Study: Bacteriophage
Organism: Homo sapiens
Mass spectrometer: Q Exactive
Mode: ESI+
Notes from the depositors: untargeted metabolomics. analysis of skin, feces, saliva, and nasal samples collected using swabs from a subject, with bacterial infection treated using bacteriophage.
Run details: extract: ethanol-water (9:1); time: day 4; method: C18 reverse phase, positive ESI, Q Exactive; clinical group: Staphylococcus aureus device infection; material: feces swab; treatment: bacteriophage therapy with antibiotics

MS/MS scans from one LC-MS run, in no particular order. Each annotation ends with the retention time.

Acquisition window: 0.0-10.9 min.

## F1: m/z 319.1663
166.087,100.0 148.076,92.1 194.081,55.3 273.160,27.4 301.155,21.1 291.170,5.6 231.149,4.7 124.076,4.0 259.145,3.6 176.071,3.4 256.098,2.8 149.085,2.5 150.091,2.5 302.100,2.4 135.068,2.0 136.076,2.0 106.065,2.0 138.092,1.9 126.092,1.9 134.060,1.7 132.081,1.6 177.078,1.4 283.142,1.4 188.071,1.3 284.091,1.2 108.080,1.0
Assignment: Ion C17H23N2O4+, likely [M+H]+ of C17H22N2O4; structure open. Confidence 0.96. Elutes at 189 s.
Annotated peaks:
- m/z 148.076 C9H10NO+
- m/z 166.087 C9H12NO2+
- m/z 194.081 C10H12NO3+
- m/z 231.149 C14H19N2O+ loss of C3H4O3
- m/z 273.160 C16H21N2O2+ loss of CH2O2
- m/z 291.170 C16H23N2O3+ loss of CO
- m/z 301.155 C17H21N2O3+ loss of H2O

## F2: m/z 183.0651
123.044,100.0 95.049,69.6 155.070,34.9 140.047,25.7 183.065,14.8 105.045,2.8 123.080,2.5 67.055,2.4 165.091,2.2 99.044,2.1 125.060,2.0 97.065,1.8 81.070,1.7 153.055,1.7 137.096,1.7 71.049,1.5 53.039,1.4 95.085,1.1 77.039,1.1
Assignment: Ion C9H11O4+, likely [M+H]+ of C9H10O4; structure open. Confidence 0.96. Elutes at 145 s.
Candidates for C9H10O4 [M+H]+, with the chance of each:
- Syringaldehyde, COc1cc(C=O)cc(OC)c1O, p=0.29
- 5-hydroxy-2,4-dimethoxybenzaldehyde, COc1cc(OC)c(C=O)cc1O, p=0.03
- 4-hydroxy-2,5-dimethoxybenzaldehyde, COc1cc(C=O)c(OC)cc1O, p=0.03
- something else, p=0.65
Annotated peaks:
- m/z 95.049 C6H7O+ loss of C3H4O3
- m/z 123.044 C7H7O2+ loss of C2H4O2
- m/z 140.047 C7H8O3+•
- m/z 155.070 C8H11O3+ loss of CO
- m/z 183.065 C9H11O4+ precursor

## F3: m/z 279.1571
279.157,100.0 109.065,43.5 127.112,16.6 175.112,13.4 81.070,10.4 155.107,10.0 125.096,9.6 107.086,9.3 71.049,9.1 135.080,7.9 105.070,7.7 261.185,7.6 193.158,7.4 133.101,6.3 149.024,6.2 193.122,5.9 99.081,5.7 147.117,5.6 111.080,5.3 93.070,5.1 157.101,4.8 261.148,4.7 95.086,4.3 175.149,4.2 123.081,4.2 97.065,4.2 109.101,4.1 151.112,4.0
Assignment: The ion is C14H24NaO4+. Another ion of the same compound would help confirm this. Confidence 0.94. Elutes at 199 s.
Annotated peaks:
- m/z 71.049 C4H7O+
- m/z 81.070 C6H9+
- m/z 93.070 C7H9+
- m/z 95.086 C7H11+
- m/z 97.065 C6H9O+
- m/z 99.081 C6H11O+
- m/z 105.070 C8H9+
- m/z 107.086 C8H11+
- m/z 109.065 C7H9O+
- m/z 109.101 C8H13+
- m/z 111.080 C7H11O+
- m/z 123.081 C8H11O+
- m/z 125.096 C8H13O+
- m/z 127.112 C8H15O+
- m/z 133.101 C10H13+
- m/z 135.080 C9H11O+
- m/z 147.117 C11H15+
- m/z 151.112 C10H15O+
- m/z 155.107 C9H15O2+
- m/z 157.101 C12H13+
- m/z 175.112 C12H15O+
- m/z 175.149 C13H19+
- m/z 193.122 C12H17O2+ loss of C2H7NaO2
- m/z 193.158 C13H21O+ loss of CH3NaO3
- m/z 279.157 C14H24NaO4+ precursor

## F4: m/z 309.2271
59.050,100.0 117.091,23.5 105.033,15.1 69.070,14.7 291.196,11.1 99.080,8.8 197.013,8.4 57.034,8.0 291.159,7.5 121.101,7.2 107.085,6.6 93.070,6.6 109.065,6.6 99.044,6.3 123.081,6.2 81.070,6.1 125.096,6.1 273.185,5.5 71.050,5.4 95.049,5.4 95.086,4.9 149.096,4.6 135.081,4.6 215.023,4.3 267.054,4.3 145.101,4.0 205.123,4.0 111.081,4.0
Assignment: Ion C15H33O6+, likely [M+H]+ of C15H32O6; structure open. Likely class: Organooxygen compounds. Confidence 0.98. Elutes at 186 s.
Candidates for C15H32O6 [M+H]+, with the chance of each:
- PPG (5), CC(O)COC(C)COC(C)COC(C)COC(C)CO, p=0.30
- CC(O)COCC(C)OC(C)COCC(C)OC(C)CO, p=0.04
- something else, p=0.66
Annotated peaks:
- m/z 57.034 C3H5O+
- m/z 59.050 C3H7O+
- m/z 69.070 C5H9+
- m/z 71.050 C4H7O+
- m/z 81.070 C6H9+
- m/z 93.070 C7H9+
- m/z 95.049 C6H7O+
- m/z 95.086 C7H11+
- m/z 99.044 C5H7O2+
- m/z 99.080 C6H11O+
- m/z 105.033 C7H5O+
- m/z 107.085 C8H11+
- m/z 109.065 C7H9O+
- m/z 111.081 C7H11O+
- m/z 117.091 C6H13O2+
- m/z 121.101 C9H13+
- m/z 123.081 C8H11O+
- m/z 125.096 C8H13O+
- m/z 135.081 C9H11O+
- m/z 145.101 C11H13+
- m/z 149.096 C10H13O+

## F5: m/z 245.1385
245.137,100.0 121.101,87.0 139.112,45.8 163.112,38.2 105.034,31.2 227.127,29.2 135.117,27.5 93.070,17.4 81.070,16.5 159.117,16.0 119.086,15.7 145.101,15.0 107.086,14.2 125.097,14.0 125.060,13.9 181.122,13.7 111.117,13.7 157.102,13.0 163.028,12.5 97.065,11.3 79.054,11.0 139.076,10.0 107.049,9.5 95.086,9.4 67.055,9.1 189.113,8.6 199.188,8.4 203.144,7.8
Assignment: Ion C12H21O5+, likely [M+H]+ of C12H20O5; structure open. Confidence 0.82. Elutes at 182 s.
Annotated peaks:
- m/z 67.055 C5H7+
- m/z 79.054 C6H7+
- m/z 81.070 C6H9+
- m/z 93.070 C7H9+
- m/z 95.086 C7H11+
- m/z 97.065 C6H9O+
- m/z 105.034 C7H5O+
- m/z 107.049 C7H7O+
- m/z 107.086 C8H11+
- m/z 111.117 C8H15+
- m/z 119.086 C9H11+
- m/z 121.101 C9H13+
- m/z 125.060 C7H9O2+
- m/z 125.097 C8H13O+
- m/z 135.117 C10H15+
- m/z 139.076 C8H11O2+
- m/z 139.112 C9H15O+
- m/z 145.101 C11H13+
- m/z 163.112 C11H15O+ loss of CH6O4
- m/z 181.122 C11H17O2+ loss of CH2O2 + H2O
- m/z 189.113 C9H17O4+ loss of C3H4O
- m/z 227.127 C12H19O4+ loss of H2O
- m/z 245.137 C12H21O5+ precursor

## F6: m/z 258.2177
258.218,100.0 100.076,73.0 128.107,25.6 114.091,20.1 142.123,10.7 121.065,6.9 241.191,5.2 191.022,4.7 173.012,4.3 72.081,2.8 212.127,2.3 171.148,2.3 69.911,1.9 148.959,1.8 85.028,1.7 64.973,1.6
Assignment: Ion C13H28N3O2+, likely [M+H]+ of C13H27N3O2; structure open. Confidence 0.85. Elutes at 29 s.
Candidates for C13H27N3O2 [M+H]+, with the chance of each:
- CCCC(=O)NCCCCNCCCNC(C)=O (in silico), p=0.12
- CCCC(=O)NCCCNCCCCNC(C)=O (in silico), p=0.07
- something else, p=0.81
Annotated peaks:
- m/z 100.076 C5H10NO+
- m/z 114.091 C6H12NO+
- m/z 121.065 C8H9O+
- m/z 128.107 C7H14NO+
- m/z 142.123 C8H16NO+
- m/z 241.191 C13H25N2O2+ loss of NH3
- m/z 258.218 C13H28N3O2+ precursor

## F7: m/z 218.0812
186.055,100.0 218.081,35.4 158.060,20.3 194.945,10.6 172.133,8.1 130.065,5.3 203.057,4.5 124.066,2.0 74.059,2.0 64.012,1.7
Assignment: Ion C12H12NO3+, likely [M+H]+ of C12H11NO3; structure open. Confidence 0.87. Elutes at 55 s.
Annotated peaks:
- m/z 130.065 C9H8N+ loss of C3H4O3
- m/z 158.060 C10H8NO+ loss of C2H4O2
- m/z 186.055 C11H8NO2+ loss of CH4O
- m/z 218.081 C12H12NO3+ precursor

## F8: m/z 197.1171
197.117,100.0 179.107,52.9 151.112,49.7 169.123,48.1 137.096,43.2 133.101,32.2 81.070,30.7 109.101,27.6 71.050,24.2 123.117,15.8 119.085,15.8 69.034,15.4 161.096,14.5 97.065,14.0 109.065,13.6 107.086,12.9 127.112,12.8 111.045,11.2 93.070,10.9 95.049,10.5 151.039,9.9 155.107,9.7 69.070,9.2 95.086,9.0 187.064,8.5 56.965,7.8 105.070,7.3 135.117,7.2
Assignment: The ion is C11H17O3+. Confidence 1.00. Elutes at 152 s.
Annotated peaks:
- m/z 69.034 C4H5O+
- m/z 69.070 C5H9+
- m/z 71.050 C4H7O+
- m/z 81.070 C6H9+
- m/z 93.070 C7H9+
- m/z 95.049 C6H7O+
- m/z 95.086 C7H11+
- m/z 97.065 C6H9O+
- m/z 105.070 C8H9+ loss of C3H8O3
- m/z 107.086 C8H11+ loss of C3H6O3
- m/z 109.065 C7H9O+ loss of C4H8O2
- m/z 109.101 C8H13+ loss of C3H4O3
- m/z 111.045 C6H7O2+ loss of C5H10O
- m/z 119.085 C9H11+ loss of C2H6O3
- m/z 123.117 C9H15+ loss of C2H2O3
- m/z 127.112 C8H15O+ loss of C3H2O2
- m/z 133.101 C10H13+ loss of CH2O2 + H2O
- m/z 135.117 C10H15+ loss of CH2O3
- m/z 137.096 C9H13O+ loss of C2H4O2
- m/z 151.112 C10H15O+ loss of CH2O2
- m/z 155.107 C9H15O2+ loss of C2H2O
- m/z 161.096 C11H13O+ loss of 2 H2O
- m/z 169.123 C10H17O2+ loss of CO
- m/z 179.107 C11H15O2+ loss of H2O
- m/z 197.117 C11H17O3+ precursor

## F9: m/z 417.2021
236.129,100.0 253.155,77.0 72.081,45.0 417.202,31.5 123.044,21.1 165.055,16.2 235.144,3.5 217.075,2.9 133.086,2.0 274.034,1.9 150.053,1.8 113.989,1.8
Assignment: Ion C22H29N2O6+, likely [M+H]+ of C22H28N2O6; structure open. Confidence 0.99. Elutes at 153 s.
Candidates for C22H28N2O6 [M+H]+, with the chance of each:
- O=C(CCc1ccc(O)c(O)c1)NCCCCNC(=O)CCc1ccc(O)c(O)c1 (in silico), p=0.20
- O=C(CCc1ccc(O)cc1O)NCCCCNC(=O)CCc1ccc(O)cc1O, p=0.04
- something else, p=0.76
Annotated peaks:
- m/z 72.081 C4H10N+
- m/z 123.044 C7H7O2+
- m/z 165.055 C9H9O3+
- m/z 236.129 C13H18NO3+
- m/z 253.155 C13H21N2O3+
- m/z 417.202 C22H29N2O6+ precursor

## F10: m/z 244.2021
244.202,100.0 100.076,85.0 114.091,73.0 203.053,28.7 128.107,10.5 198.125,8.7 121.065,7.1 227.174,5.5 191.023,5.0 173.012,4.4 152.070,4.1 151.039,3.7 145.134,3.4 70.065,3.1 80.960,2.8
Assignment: The ion is C12H26N3O2+. Likely class: Carboxylic acids and derivatives. Confidence 1.00. Elutes at 26 s.
Annotated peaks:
- m/z 100.076 C5H10NO+
- m/z 114.091 C6H12NO+
- m/z 121.065 C8H9O+
- m/z 128.107 C7H14NO+
- m/z 244.202 C12H26N3O2+ precursor

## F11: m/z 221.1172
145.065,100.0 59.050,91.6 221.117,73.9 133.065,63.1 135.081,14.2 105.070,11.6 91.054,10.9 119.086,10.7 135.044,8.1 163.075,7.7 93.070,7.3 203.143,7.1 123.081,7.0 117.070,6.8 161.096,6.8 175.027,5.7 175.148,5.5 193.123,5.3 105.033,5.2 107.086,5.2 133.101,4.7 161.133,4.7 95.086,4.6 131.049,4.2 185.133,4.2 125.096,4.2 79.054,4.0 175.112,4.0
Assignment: The ion is C13H17O3+. Confidence 0.99. Elutes at 204 s.
Annotated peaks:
- m/z 59.050 C3H7O+
- m/z 79.054 C6H7+
- m/z 91.054 C7H7+
- m/z 93.070 C7H9+
- m/z 95.086 C7H11+
- m/z 105.033 C7H5O+
- m/z 105.070 C8H9+
- m/z 107.086 C8H11+
- m/z 117.070 C9H9+
- m/z 119.086 C9H11+
- m/z 123.081 C8H11O+ loss of C5H6O2
- m/z 125.096 C8H13O+ loss of C5H4O2
- m/z 131.049 C9H7O+ loss of C4H10O2
- m/z 133.065 C9H9O+ loss of C4H8O2
- m/z 133.101 C10H13+ loss of C3H4O3
- m/z 135.044 C8H7O2+ loss of C5H10O
- m/z 135.081 C9H11O+ loss of C4H6O2
- m/z 145.065 C10H9O+ loss of C3H8O2
- m/z 161.096 C11H13O+ loss of C2H4O2
- m/z 163.075 C10H11O2+ loss of C3H6O
- m/z 193.123 C12H17O2+ loss of CO
- m/z 221.117 C13H17O3+ precursor

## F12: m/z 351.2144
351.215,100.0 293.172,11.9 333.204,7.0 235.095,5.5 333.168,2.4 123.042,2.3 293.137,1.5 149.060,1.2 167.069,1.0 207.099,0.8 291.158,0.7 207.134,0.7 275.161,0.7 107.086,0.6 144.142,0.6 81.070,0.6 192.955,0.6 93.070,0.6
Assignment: Ion C18H32NaO5+, likely [M+Na]+ of C18H32O5; structure open. Confidence 0.94. Elutes at 187 s.
Annotated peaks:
- m/z 81.070 C6H9+
- m/z 93.070 C7H9+
- m/z 107.086 C8H11+
- m/z 123.042 C5H8NaO2+
- m/z 149.060 C9H9O2+
- m/z 207.099 C10H16NaO3+
- m/z 235.095 C11H16NaO4+
- m/z 275.161 C15H24NaO3+ loss of C3H8O2
- m/z 293.172 C15H26NaO4+ loss of C3H6O
- m/z 333.204 C18H30NaO4+ loss of H2O
- m/z 351.215 C18H32NaO5+ precursor

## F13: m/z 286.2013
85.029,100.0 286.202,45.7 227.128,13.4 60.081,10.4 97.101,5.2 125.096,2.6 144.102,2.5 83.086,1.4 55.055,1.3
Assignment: The ion is C15H28NO4+. Likely class: Fatty Acyls. Confidence 1.00. Elutes at 185 s.
Annotated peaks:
- m/z 60.081 C3H10N+
- m/z 85.029 C4H5O2+
- m/z 97.101 C7H13+
- m/z 227.128 C12H19O4+ loss of C3H9N
- m/z 286.202 C15H28NO4+ precursor

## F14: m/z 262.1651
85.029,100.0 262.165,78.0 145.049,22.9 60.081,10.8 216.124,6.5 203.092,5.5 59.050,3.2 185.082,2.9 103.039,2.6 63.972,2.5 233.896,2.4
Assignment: Level 3: CAR 5:0;O | C12H23NO5 | [M+H]+. Elutes at 26 s.
Annotated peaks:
- m/z 60.081 C3H10N+
- m/z 85.029 C4H5O2+
- m/z 145.049 C6H9O4+
- m/z 203.092 C9H15O5+ loss of C3H9N
- m/z 216.124 C10H18NO4+ loss of C2H6O
- m/z 262.165 C12H24NO5+ precursor

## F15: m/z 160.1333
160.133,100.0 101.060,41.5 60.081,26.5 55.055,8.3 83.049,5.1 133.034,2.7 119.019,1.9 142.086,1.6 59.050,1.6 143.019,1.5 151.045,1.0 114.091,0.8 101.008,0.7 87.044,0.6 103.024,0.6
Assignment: The ion is C8H18NO2+. Confidence 1.00. Elutes at 18 s.
Annotated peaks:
- m/z 55.055 C4H7+
- m/z 60.081 C3H10N+
- m/z 83.049 C5H7O+ loss of C3H11NO
- m/z 101.060 C5H9O2+ loss of C3H9N
- m/z 160.133 C8H18NO2+ precursor

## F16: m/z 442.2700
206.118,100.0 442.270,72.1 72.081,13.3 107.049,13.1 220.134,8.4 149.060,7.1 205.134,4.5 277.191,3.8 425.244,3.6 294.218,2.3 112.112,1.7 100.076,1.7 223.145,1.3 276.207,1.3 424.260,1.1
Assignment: Ion C25H36N3O4+, likely [M+H]+ of C25H35N3O4; structure open. Likely class: Phenols. Confidence 0.96. Elutes at 157 s.
Candidates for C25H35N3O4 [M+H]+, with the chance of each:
- NCCCCN(CCCNC(=O)CCc1ccc(O)cc1)C(=O)CCc1ccc(O)cc1 (in silico), p=0.17
- O=C(CCc1ccc(O)cc1)NCCCCNCCCNC(=O)CCc1ccc(O)cc1 (in silico), p=0.03
- something else, p=0.80
Annotated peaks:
- m/z 72.081 C4H10N+
- m/z 107.049 C7H7O+
- m/z 149.060 C9H9O2+
- m/z 205.134 C12H17N2O+
- m/z 206.118 C12H16NO2+
- m/z 220.134 C13H18NO2+
- m/z 442.270 C25H36N3O4+ precursor

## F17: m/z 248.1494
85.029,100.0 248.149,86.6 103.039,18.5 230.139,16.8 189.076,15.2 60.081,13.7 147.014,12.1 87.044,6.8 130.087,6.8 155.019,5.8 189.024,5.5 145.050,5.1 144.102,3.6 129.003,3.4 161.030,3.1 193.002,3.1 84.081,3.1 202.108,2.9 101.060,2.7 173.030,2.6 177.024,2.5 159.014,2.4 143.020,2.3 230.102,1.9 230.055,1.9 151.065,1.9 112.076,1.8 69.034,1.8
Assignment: Fragments are those of a acylcarnitine. Mass fits CAR 4:0;O, C11H21NO5, as [M+H]+. Elutes at 23 s.
Annotated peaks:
- m/z 60.081 C3H10N+
- m/z 85.029 C4H5O2+
- m/z 87.044 C4H7O2+
- m/z 103.039 C4H7O3+
- m/z 130.087 C6H12NO2+
- m/z 145.050 C6H9O4+
- m/z 189.076 C8H13O5+ loss of C3H9N
- m/z 230.139 C11H20NO4+ loss of H2O
- m/z 248.149 C11H22NO5+ precursor

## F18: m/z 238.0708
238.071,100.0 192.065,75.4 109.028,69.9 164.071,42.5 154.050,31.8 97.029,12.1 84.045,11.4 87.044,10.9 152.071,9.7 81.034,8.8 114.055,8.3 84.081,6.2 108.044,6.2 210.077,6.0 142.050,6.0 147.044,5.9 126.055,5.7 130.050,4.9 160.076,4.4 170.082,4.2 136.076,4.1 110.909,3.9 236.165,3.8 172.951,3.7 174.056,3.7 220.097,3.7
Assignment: The ion is C11H12NO5+. Likely class: Carboxylic acids and derivatives. Confidence 1.00. Elutes at 23 s.
Candidates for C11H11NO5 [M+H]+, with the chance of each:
- O=C(CN1C(=O)CCC1C(=O)O)c1ccco1, p=0.12
- O=Cc1ccc(CN2C(=O)CCC2C(=O)O)o1 (in silico), p=0.09
- something else, p=0.79
Annotated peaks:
- m/z 81.034 C5H5O+
- m/z 84.045 C4H6NO+
- m/z 87.044 C4H7O2+
- m/z 97.029 C5H5O2+
- m/z 108.044 C6H6NO+
- m/z 109.028 C6H5O2+
- m/z 114.055 C5H8NO2+
- m/z 126.055 C6H8NO2+
- m/z 130.050 C5H8NO3+
- m/z 136.076 C8H10NO+
- m/z 142.050 C6H8NO3+ loss of C5H4O2
- m/z 147.044 C9H7O2+ loss of C2H5NO3
- m/z 152.071 C8H10NO2+ loss of C3H2O3
- m/z 154.050 C7H8NO3+ loss of C4H4O2
- m/z 160.076 C10H10NO+ loss of CH2O4
- m/z 164.071 C9H10NO2+ loss of C2H2O3
- m/z 192.065 C10H10NO3+ loss of CH2O2
- m/z 210.077 C10H12NO4+ loss of CO
- m/z 238.071 C11H12NO5+ precursor
